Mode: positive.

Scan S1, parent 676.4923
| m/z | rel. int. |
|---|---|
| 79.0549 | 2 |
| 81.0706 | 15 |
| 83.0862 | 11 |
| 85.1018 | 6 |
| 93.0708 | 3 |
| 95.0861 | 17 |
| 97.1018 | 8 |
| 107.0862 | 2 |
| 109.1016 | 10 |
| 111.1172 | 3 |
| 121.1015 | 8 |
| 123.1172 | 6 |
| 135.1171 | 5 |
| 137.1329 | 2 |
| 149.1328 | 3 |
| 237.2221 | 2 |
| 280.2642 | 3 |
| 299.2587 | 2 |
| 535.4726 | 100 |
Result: PE 31:1, C36H70NO8P, [M+H]+; phosphatidylethanolamine by its class-specific fragments. Retention time: 369 s.
Assigned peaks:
- 81.0706 C6H9+
- 83.0862 C6H11+
- 85.1018 C6H13+
- 95.0861 C7H11+
- 97.1018 C7H13+
- 109.1016 C8H13+
- 121.1015 C9H13+
- 123.1172 C9H15+
- 135.1171 C10H15+
- 535.4726 C34H63O4+

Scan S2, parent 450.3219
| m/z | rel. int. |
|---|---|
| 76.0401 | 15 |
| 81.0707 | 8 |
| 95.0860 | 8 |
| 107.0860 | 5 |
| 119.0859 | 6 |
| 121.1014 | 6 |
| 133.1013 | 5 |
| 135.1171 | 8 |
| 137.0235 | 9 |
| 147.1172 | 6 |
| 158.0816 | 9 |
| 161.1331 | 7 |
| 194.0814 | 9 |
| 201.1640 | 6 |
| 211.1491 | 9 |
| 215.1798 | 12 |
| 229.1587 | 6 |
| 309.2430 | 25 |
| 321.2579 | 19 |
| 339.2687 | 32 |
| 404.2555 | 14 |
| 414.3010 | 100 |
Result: [M+H]+, C26H43NO5, CC(CCC(=O)NCC(=O)O)C1CCC2C3C(O)CC4CC(O)CCC4(C)C3CCC12C, Glycoursodeoxycholic acid [level 2] Could also be glycodeoxycholic acid (CC(CCC(=O)NCC(=O)O)C1CCC2C3CCC4CC(O)CCC4(C)C3CC(O)C12C). Retention time: 370 s.
Assigned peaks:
- 76.0401 C2H6NO2+
- 81.0707 C6H9+
- 95.0860 C7H11+
- 107.0860 C8H11+
- 119.0859 C9H11+
- 121.1014 C9H13+
- 133.1013 C10H13+
- 135.1171 C10H15+
- 147.1172 C11H15+
- 158.0816 C7H12NO3+
- 161.1331 C12H17+
- 201.1640 C15H21+
- 211.1491 C16H19+
- 215.1798 C16H23+
- 229.1587 C16H21O+
- 321.2579 C24H33+
- 339.2687 C24H35O+
- 414.3010 C26H40NO3+ loss of 2 H2O

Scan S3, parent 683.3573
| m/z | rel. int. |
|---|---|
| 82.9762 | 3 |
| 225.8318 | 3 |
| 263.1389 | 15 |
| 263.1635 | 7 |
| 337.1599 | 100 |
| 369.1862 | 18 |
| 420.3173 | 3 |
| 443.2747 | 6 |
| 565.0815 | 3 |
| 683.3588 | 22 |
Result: No annotation. Retention time: 370 s.

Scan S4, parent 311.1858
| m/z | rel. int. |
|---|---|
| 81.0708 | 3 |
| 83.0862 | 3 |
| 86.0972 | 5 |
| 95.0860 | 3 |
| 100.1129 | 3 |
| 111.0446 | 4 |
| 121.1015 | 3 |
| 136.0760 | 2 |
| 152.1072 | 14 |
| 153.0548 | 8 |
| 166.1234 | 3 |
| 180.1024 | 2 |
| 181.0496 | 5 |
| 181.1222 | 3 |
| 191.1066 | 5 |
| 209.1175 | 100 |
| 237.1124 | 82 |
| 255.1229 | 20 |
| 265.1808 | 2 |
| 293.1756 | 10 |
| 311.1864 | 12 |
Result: Ion formula probably C17H27O5+. Retention time: 370 s.
Assigned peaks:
- 153.0548 C8H9O3+
- 181.0496 C9H9O4+
- 191.1066 C12H15O2+
- 209.1175 C12H17O3+
- 237.1124 C13H17O4+ loss of C4H10O
- 255.1229 C13H19O5+ loss of C4H8
- 293.1756 C17H25O4+ loss of H2O
- 311.1864 precursor

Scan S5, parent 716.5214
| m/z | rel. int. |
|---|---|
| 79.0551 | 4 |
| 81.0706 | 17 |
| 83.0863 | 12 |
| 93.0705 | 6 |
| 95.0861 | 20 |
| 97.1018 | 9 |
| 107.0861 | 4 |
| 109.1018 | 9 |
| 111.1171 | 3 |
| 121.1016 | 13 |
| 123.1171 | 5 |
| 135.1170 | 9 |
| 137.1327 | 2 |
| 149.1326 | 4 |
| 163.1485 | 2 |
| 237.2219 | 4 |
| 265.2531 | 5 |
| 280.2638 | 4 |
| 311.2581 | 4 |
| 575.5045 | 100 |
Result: Lipid: PE 34:2 (C39H74NO8P, [M+H]+). Only the total of carbons and double bonds is known. Retention time: 372 s.
Assigned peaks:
- 81.0706 C6H9+
- 83.0863 C6H11+
- 93.0705 C7H9+
- 95.0861 C7H11+
- 97.1018 C7H13+
- 107.0861 C8H11+
- 109.1018 C8H13+
- 121.1016 C9H13+
- 123.1171 C9H15+
- 135.1170 C10H15+
- 149.1326 C11H17+
- 265.2531 C18H33O+
- 575.5045 C37H67O4+

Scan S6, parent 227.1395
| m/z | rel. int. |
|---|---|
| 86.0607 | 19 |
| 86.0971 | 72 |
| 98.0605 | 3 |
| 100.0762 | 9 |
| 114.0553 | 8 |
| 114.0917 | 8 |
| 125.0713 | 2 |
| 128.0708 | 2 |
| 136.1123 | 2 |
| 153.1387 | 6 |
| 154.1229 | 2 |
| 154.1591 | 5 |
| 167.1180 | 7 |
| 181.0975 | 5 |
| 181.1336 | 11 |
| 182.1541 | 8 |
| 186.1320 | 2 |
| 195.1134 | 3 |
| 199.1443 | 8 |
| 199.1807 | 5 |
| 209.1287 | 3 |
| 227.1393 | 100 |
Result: The ion is C11H19N2O3+. Likely class: Carboxylic acids and derivatives. Retention time: 373 s.
Assigned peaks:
- 86.0607 C4H8NO+
- 86.0971 C5H12N+
- 98.0605 C5H8NO+
- 100.0762 C5H10NO+
- 114.0553 C5H8NO2+
- 114.0917 C6H12NO+
- 153.1387 C9H17N2+ loss of C2H2O3
- 167.1180 C9H15N2O+ loss of C2H4O2
- 181.0975 C9H13N2O2+ loss of C2H6O
- 181.1336 C10H17N2O+ loss of CH2O2
- 195.1134 C10H15N2O2+ loss of CH4O
- 199.1443 C10H19N2O2+ loss of CO
- 209.1287 C11H17N2O2+ loss of H2O
- 227.1393 precursor

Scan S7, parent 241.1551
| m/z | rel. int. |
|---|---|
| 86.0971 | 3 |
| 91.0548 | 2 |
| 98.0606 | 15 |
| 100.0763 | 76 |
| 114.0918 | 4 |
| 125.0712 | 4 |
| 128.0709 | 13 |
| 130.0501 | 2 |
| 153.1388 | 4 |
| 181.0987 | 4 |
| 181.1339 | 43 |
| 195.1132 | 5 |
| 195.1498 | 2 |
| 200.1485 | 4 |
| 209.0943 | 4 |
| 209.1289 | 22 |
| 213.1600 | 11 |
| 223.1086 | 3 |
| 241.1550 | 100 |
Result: Likely formula C12H20N2O3 ([M+H]+, ion C12H21N2O3+). Likely class: Carboxylic acids and derivatives. Retention time: 373 s.
Assigned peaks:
- 86.0971 C5H12N+
- 98.0606 C5H8NO+
- 100.0763 C5H10NO+
- 114.0918 C6H12NO+
- 125.0712 C6H9N2O+
- 128.0709 C6H10NO2+
- 153.1388 C9H17N2+ loss of C3H4O3
- 181.1339 C10H17N2O+ loss of C2H4O2
- 195.1132 C10H15N2O2+ loss of C2H6O
- 209.1289 C11H17N2O2+ loss of CH4O
- 213.1600 C11H21N2O2+ loss of CO
- 241.1550 precursor
Structure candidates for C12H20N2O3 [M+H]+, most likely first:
- Gallaecimonamide B, COC12CCCN1C(=O)C(CC(C)C)NC2=O: 0.21
- Methylcordysinin A, COC1CCC2C(=O)NC(CC(C)C)C(=O)N12: 0.13
- none of these: 0.66

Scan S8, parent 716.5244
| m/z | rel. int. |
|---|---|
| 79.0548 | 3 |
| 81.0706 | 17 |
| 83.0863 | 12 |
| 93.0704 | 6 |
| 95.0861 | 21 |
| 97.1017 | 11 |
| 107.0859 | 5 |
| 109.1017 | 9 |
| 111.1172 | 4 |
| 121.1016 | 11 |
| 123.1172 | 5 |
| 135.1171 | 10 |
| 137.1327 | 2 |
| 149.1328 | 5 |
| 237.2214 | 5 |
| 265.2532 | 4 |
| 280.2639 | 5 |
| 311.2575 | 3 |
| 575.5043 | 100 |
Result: Fragments are those of a phosphatidylethanolamine. Mass fits PE 34:2, C39H74NO8P, as [M+H]+. Only the total of carbons and double bonds is known. Retention time: 374 s.
Assigned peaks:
- 81.0706 C6H9+
- 83.0863 C6H11+
- 93.0704 C7H9+
- 95.0861 C7H11+
- 97.1017 C7H13+
- 107.0859 C8H11+
- 109.1017 C8H13+
- 111.1172 C8H15+
- 121.1016 C9H13+
- 123.1172 C9H15+
- 135.1171 C10H15+
- 149.1328 C11H17+
- 237.2214 C16H29O+
- 265.2532 C18H33O+
- 280.2639 C18H34NO+
- 575.5043 C37H67O4+

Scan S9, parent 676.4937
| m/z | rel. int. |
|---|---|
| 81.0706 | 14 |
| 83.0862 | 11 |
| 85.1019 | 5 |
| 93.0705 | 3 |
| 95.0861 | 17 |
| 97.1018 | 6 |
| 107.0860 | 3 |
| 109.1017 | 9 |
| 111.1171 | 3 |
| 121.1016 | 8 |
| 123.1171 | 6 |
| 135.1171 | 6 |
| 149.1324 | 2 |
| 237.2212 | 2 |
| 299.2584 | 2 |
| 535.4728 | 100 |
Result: [M+H]+ of PE 31:1, C36H70NO8P (rule-based lipid annotation). Retention time: 374 s.
Assigned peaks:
- 81.0706 C6H9+
- 83.0862 C6H11+
- 85.1019 C6H13+
- 95.0861 C7H11+
- 97.1018 C7H13+
- 109.1017 C8H13+
- 121.1016 C9H13+
- 123.1171 C9H15+
- 135.1171 C10H15+
- 535.4728 C34H63O4+

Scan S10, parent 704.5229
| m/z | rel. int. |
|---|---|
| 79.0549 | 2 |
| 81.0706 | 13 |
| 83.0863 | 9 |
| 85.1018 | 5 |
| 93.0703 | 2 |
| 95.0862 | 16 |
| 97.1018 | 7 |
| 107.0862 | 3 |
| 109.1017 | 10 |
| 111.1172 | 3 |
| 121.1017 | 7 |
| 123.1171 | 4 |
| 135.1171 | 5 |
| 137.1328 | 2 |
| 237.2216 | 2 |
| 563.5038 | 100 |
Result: Level 3: PE 33:1 | C38H74NO8P | [M+H]+. Retention time: 378 s.
Assigned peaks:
- 81.0706 C6H9+
- 83.0863 C6H11+
- 85.1018 C6H13+
- 95.0862 C7H11+
- 97.1018 C7H13+
- 109.1017 C8H13+
- 121.1017 C9H13+
- 123.1171 C9H15+
- 135.1171 C10H15+
- 563.5038 C36H67O4+

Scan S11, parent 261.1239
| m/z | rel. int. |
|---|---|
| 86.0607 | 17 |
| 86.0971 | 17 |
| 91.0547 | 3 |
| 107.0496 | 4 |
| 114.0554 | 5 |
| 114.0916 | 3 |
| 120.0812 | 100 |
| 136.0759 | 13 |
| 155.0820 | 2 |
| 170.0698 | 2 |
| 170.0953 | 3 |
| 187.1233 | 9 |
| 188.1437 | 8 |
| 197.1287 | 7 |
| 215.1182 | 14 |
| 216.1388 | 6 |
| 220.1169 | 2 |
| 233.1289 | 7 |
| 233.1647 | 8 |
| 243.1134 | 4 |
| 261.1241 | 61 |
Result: The ion is C14H17N2O3+. Retention time: 378 s.
Assigned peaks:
- 86.0607 C4H8NO+
- 86.0971 C5H12N+
- 107.0496 C7H7O+
- 114.0554 C5H8NO2+
- 120.0812 C8H10N+
- 136.0759 C8H10NO+
- 187.1233 C12H15N2+ loss of C2H2O3
- 215.1182 C13H15N2O+ loss of CH2O2
- 233.1289 C13H17N2O2+ loss of CO
- 243.1134 C14H15N2O2+ loss of H2O
- 261.1241 precursor

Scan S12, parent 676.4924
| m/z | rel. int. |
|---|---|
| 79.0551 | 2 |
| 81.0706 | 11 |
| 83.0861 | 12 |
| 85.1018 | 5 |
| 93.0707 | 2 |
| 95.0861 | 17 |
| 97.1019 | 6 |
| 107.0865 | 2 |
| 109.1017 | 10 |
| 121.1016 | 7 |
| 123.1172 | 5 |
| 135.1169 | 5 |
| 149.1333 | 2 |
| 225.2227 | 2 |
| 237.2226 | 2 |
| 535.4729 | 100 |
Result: PE 31:1, C36H70NO8P, [M+H]+; phosphatidylethanolamine by its class-specific fragments. Retention time: 380 s.
Assigned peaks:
- 81.0706 C6H9+
- 83.0861 C6H11+
- 85.1018 C6H13+
- 95.0861 C7H11+
- 97.1019 C7H13+
- 109.1017 C8H13+
- 121.1016 C9H13+
- 123.1172 C9H15+
- 135.1169 C10H15+
- 535.4729 C34H63O4+

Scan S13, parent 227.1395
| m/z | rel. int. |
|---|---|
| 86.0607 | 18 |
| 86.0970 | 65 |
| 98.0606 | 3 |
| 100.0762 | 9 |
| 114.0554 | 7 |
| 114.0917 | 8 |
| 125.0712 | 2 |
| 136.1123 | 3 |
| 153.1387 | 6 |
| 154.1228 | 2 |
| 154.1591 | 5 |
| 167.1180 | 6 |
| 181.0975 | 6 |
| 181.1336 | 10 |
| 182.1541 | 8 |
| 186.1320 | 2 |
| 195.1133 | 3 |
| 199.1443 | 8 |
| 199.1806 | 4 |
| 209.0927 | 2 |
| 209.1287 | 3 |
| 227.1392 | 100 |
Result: The ion is C11H19N2O3+. Retention time: 381 s.
Assigned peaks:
- 86.0607 C4H8NO+
- 86.0970 C5H12N+
- 98.0606 C5H8NO+
- 100.0762 C5H10NO+
- 114.0554 C5H8NO2+
- 114.0917 C6H12NO+
- 153.1387 C9H17N2+ loss of C2H2O3
- 167.1180 C9H15N2O+ loss of C2H4O2
- 181.0975 C9H13N2O2+ loss of C2H6O
- 181.1336 C10H17N2O+ loss of CH2O2
- 195.1133 C10H15N2O2+ loss of CH4O
- 199.1443 C10H19N2O2+ loss of CO
- 209.1287 C11H17N2O2+ loss of H2O
- 227.1392 precursor

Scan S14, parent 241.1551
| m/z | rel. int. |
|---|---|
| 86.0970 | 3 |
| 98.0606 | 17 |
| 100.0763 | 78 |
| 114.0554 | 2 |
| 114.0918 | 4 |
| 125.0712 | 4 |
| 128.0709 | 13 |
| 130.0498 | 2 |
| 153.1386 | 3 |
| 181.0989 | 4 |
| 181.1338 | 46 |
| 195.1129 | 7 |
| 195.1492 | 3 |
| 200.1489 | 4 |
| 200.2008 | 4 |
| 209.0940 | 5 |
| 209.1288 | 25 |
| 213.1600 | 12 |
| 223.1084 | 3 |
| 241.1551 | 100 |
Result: Likely formula C12H20N2O3 ([M+H]+, ion C12H21N2O3+). Retention time: 384 s.
Assigned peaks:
- 86.0970 C5H12N+
- 98.0606 C5H8NO+
- 100.0763 C5H10NO+
- 114.0918 C6H12NO+
- 125.0712 C6H9N2O+
- 128.0709 C6H10NO2+
- 181.1338 C10H17N2O+ loss of C2H4O2
- 195.1129 C10H15N2O2+ loss of C2H6O
- 209.1288 C11H17N2O2+ loss of CH4O
- 213.1600 C11H21N2O2+ loss of CO
- 241.1551 precursor
Structure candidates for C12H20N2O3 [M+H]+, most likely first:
- Gallaecimonamide B, COC12CCCN1C(=O)C(CC(C)C)NC2=O: 0.21
- Methylcordysinin A, COC1CCC2C(=O)NC(CC(C)C)C(=O)N12: 0.13
- none of these: 0.66

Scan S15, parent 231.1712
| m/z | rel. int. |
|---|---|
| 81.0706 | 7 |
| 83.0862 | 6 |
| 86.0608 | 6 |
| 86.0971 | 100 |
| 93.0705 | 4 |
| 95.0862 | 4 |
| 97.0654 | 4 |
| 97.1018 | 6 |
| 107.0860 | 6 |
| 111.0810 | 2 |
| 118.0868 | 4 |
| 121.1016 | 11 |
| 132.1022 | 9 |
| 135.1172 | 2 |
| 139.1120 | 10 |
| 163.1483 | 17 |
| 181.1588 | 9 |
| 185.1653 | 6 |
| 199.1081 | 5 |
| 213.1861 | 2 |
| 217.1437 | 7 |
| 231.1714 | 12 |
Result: Likely formula C11H22N2O3 ([M+H]+, ion C11H23N2O3+). Retention time: 385 s.
Assigned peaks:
- 81.0706 C6H9+
- 83.0862 C6H11+
- 86.0608 C4H8NO+
- 86.0971 C5H12N+
- 93.0705 C7H9+
- 95.0862 C7H11+
- 97.1018 C7H13+
- 107.0860 C8H11+
- 121.1016 C9H13+
- 132.1022 C6H14NO2+ loss of C5H9NO
- 139.1120 C9H15O+ loss of C2H8N2O2
- 185.1653 C10H21N2O+ loss of CH2O2
- 231.1714 precursor

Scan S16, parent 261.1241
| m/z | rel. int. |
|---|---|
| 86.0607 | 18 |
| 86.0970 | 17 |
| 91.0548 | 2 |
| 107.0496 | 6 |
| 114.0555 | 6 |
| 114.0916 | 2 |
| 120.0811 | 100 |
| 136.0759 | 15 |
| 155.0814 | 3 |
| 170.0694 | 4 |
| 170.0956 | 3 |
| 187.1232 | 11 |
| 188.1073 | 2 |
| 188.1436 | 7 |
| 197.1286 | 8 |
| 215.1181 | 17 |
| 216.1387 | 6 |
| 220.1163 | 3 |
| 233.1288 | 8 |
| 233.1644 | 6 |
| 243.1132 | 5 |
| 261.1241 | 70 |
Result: Likely formula C14H16N2O3 ([M+H]+, ion C14H17N2O3+). Retention time: 385 s.
Assigned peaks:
- 86.0607 C4H8NO+
- 86.0970 C5H12N+
- 107.0496 C7H7O+
- 114.0555 C5H8NO2+
- 120.0811 C8H10N+
- 136.0759 C8H10NO+
- 187.1232 C12H15N2+ loss of C2H2O3
- 215.1181 C13H15N2O+ loss of CH2O2
- 233.1288 C13H17N2O2+ loss of CO
- 243.1132 C14H15N2O2+ loss of H2O
- 261.1241 precursor
Structure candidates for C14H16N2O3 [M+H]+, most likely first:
- cyclo(Phe-4-Hyp), O=C1C(Cc2ccccc2)N=C(O)C2CC(O)CN12: 0.26
- cyclo(-L-Phe-D-6-Hyp), O=C1C(Cc2ccccc2)N=C(O)C2(O)CCCN12: 0.10
- 3S-hydroxylcyclo(S-Pro-S-Phe), O=C1NC(Cc2ccccc2)C(=O)N2C(O)CCC12: 0.04
- none of these: 0.60

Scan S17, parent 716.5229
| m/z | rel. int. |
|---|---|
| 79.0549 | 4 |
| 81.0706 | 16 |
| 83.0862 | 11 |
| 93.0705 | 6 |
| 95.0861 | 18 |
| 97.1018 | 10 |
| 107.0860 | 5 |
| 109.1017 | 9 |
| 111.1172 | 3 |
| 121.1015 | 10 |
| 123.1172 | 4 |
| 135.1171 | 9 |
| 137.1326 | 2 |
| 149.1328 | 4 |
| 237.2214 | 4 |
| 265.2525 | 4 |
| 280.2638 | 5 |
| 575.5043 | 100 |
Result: phosphatidylethanolamine; PE 34:2; C39H74NO8P; [M+H]+. Retention time: 385 s.
Assigned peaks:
- 81.0706 C6H9+
- 83.0862 C6H11+
- 93.0705 C7H9+
- 95.0861 C7H11+
- 97.1018 C7H13+
- 107.0860 C8H11+
- 109.1017 C8H13+
- 121.1015 C9H13+
- 123.1172 C9H15+
- 135.1171 C10H15+
- 265.2525 C18H33O+
- 280.2638 C18H34NO+
- 575.5043 C37H67O4+

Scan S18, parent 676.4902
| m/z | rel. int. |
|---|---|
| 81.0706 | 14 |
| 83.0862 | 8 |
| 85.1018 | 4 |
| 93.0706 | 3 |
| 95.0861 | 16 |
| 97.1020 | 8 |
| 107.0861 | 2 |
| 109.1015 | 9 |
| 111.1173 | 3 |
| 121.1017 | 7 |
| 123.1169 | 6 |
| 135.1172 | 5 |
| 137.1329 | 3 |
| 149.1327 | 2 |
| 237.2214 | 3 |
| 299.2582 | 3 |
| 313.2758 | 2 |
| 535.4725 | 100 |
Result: Lipid: PE 31:1 (C36H70NO8P, [M+H]+). Retention time: 385 s.
Assigned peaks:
- 81.0706 C6H9+
- 83.0862 C6H11+
- 95.0861 C7H11+
- 97.1020 C7H13+
- 109.1015 C8H13+
- 121.1017 C9H13+
- 123.1169 C9H15+
- 135.1172 C10H15+
- 535.4725 C34H63O4+

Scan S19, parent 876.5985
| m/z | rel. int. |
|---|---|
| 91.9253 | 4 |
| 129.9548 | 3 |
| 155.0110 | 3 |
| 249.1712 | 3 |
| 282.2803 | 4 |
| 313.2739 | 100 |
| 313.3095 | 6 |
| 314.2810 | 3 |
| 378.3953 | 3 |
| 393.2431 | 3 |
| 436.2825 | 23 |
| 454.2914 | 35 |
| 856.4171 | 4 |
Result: Unassigned. Retention time: 386 s.

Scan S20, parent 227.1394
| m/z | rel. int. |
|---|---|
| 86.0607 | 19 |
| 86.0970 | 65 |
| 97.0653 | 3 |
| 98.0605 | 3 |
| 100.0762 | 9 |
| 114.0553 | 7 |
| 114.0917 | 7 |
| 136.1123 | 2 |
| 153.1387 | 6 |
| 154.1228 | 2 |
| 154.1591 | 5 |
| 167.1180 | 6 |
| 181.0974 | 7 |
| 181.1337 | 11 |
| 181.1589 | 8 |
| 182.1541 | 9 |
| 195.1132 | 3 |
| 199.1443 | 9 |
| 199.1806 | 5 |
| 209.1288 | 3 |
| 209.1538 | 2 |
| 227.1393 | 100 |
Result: Likely formula C11H18N2O3 ([M+H]+, ion C11H19N2O3+). Retention time: 387 s.
Assigned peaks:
- 86.0607 C4H8NO+
- 86.0970 C5H12N+
- 97.0653 C6H9O+
- 98.0605 C5H8NO+
- 100.0762 C5H10NO+
- 114.0553 C5H8NO2+
- 114.0917 C6H12NO+
- 153.1387 C9H17N2+ loss of C2H2O3
- 167.1180 C9H15N2O+ loss of C2H4O2
- 181.0974 C9H13N2O2+ loss of C2H6O
- 181.1337 C10H17N2O+ loss of CH2O2
- 195.1132 C10H15N2O2+ loss of CH4O
- 199.1443 C10H19N2O2+ loss of CO
- 209.1288 C11H17N2O2+ loss of H2O
- 227.1393 precursor
Structure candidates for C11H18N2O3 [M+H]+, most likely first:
- cyclo(L-Leu-L-4-Hyp), CC(C)CC1NC(=O)C2CC(O)CN2C1=O: 0.15
- CC(C)CC1NC(=O)C2C(O)CCN2C1=O: 0.11
- CCC(C)C1NC(=O)C2CC(O)CN2C1=O: 0.06
- CCC(C)C1NC(=O)C2C(O)CCN2C1=O: 0.04
- CC(C)CC1N=C(O)C2CCC(O)N2C1=O: 0.03
- none of these: 0.61

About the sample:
Sample origin: Alteromonas
Mass spectrometer: Q Exactive
Sample metadata: extract: PPL SPE, acidified to pH 2; medium: iron-supplemented medium; genotype: wild type
Project: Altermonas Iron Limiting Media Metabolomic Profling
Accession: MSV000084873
